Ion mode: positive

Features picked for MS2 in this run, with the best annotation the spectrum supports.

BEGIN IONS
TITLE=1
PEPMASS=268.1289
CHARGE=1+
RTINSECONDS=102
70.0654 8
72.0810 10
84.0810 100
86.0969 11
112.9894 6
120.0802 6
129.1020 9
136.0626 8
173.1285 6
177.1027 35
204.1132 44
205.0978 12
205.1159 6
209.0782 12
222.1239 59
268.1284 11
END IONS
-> Best ion formula, uncertain: C12H18N3O4+. Likely class: Carboxylic acids and derivatives. Estimated probability 0.73.
Peak assignments: 70.0654 C4H8N+; 72.0810 C4H10N+; 84.0810 C5H10N+; 86.0969 C5H12N+; 120.0802 C8H10N+; 129.1020 C6H13N2O+; 177.1027 C10H13N2O+ loss of C2H5NO3; 204.1132 C11H14N3O+ loss of CH2O2 + H2O; 205.0978 C11H13N2O2+ loss of CH5NO2; 222.1239 C11H16N3O2+ loss of CH2O2; 268.1284 C12H18N3O4+ precursor

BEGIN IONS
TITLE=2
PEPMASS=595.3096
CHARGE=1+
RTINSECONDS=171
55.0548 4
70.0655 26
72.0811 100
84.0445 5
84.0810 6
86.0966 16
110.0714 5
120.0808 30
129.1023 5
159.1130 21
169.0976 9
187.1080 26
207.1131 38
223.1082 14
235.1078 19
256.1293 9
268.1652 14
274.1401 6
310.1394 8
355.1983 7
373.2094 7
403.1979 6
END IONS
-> C27H43N6O9+; most likely C27H42N6O9 as [M+H]+. No structure assigned. Likely class: Polypeptides. Estimated probability 0.95.
Peak assignments: 55.0548 C4H7+; 70.0655 C4H8N+; 72.0811 C4H10N+; 84.0445 C4H6NO+; 84.0810 C5H10N+; 86.0966 C5H12N+; 110.0714 C5H8N3+; 120.0808 C8H10N+; 129.1023 C6H13N2O+; 159.1130 C7H15N2O2+; 169.0976 C8H13N2O2+; 187.1080 C8H15N2O3+; 207.1131 C11H15N2O2+; 223.1082 C11H15N2O3+; 235.1078 C12H15N2O3+; 256.1293 C11H18N3O4+; 268.1652 C13H22N3O3+; 274.1401 C11H20N3O5+; 310.1394 C14H20N3O5+; 373.2094 C16H29N4O6+

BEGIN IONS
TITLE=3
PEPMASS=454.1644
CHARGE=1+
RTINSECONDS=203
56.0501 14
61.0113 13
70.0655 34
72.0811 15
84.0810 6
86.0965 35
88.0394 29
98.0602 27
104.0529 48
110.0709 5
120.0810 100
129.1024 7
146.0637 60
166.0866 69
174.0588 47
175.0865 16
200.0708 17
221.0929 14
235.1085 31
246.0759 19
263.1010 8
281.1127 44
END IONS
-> C20H28N3O7S+; most likely C20H27N3O7S as [M+H]+. No structure assigned. Likely class: Polypeptides. Estimated probability 0.99.
Structure candidates for C20H27N3O7S [M+H]+, most likely first: CSCCC(NC(C)=O)C(=O)NC(CC(=O)O)C(=O)NC(Cc1ccccc1)C(=O)O (in silico) (23%); not listed (77%)
Peak assignments: 56.0501 C3H6N+; 61.0113 C2H5S+; 70.0655 C4H8N+; 72.0811 C4H10N+; 84.0810 C5H10N+; 86.0965 C5H12N+; 88.0394 C3H6NO2+; 98.0602 C5H8NO+; 104.0529 C4H10NS+; 110.0709 C5H8N3+; 120.0810 C8H10N+; 129.1024 C6H13N2O+; 146.0637 C6H12NOS+; 166.0866 C9H12NO2+; 174.0588 C7H12NO2S+; 175.0865 C10H11N2O+; 221.0929 C11H13N2O3+; 235.1085 C12H15N2O3+; 281.1127 C13H17N2O5+

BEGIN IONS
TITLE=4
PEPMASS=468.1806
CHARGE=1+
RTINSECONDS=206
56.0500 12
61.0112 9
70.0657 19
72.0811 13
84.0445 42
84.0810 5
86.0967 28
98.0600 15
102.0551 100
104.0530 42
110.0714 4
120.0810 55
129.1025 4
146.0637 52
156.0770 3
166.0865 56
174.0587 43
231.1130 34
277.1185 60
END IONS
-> C21H30N3O7S+; most likely C21H29N3O7S as [M+H]+. No structure assigned. Likely class: Polypeptides. Estimated probability 1.00.
Structure candidates for C21H29N3O7S [M+H]+, most likely first: CSCCC(NC(C)=O)C(=O)NC(CCC(=O)O)C(=O)NC(Cc1ccccc1)C(=O)O (in silico) (22%); not listed (78%)
Peak assignments: 56.0500 C3H6N+; 61.0112 C2H5S+; 70.0657 C4H8N+; 72.0811 C4H10N+; 84.0445 C4H6NO+; 84.0810 C5H10N+; 86.0967 C5H12N+; 98.0600 C5H8NO+; 102.0551 C4H8NO2+; 104.0530 C4H10NS+; 110.0714 C5H8N3+; 120.0810 C8H10N+; 129.1025 C6H13N2O+; 146.0637 C6H12NOS+; 166.0865 C9H12NO2+; 174.0587 C7H12NO2S+; 231.1130 C13H15N2O2+; 277.1185 C14H17N2O4+

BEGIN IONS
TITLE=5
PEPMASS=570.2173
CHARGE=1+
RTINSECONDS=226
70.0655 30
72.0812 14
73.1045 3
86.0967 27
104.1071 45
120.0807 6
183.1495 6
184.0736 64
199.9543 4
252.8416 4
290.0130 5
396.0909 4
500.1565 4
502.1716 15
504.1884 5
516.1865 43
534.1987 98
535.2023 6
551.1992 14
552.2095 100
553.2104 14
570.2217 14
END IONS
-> C26H36NO13+ fits the precursor and fragments; [M+H]+ of C26H35NO13. Structure not assigned.
Peak assignments: 70.0655 C4H8N+; 72.0812 C4H10N+; 86.0967 C5H12N+; 104.1071 C5H14NO+; 120.0807 C8H10N+; 184.0736 C9H12O4+•; 502.1716 C25H28NO10+ loss of CH8O3; 504.1884 C25H30NO10+ loss of CH6O3; 516.1865 C26H30NO10+ loss of 3 H2O; 534.1987 C26H32NO11+ loss of 2 H2O; 551.1992 C26H33NO12+•; 552.2095 C26H34NO12+ loss of H2O; 570.2217 C26H36NO13+ precursor
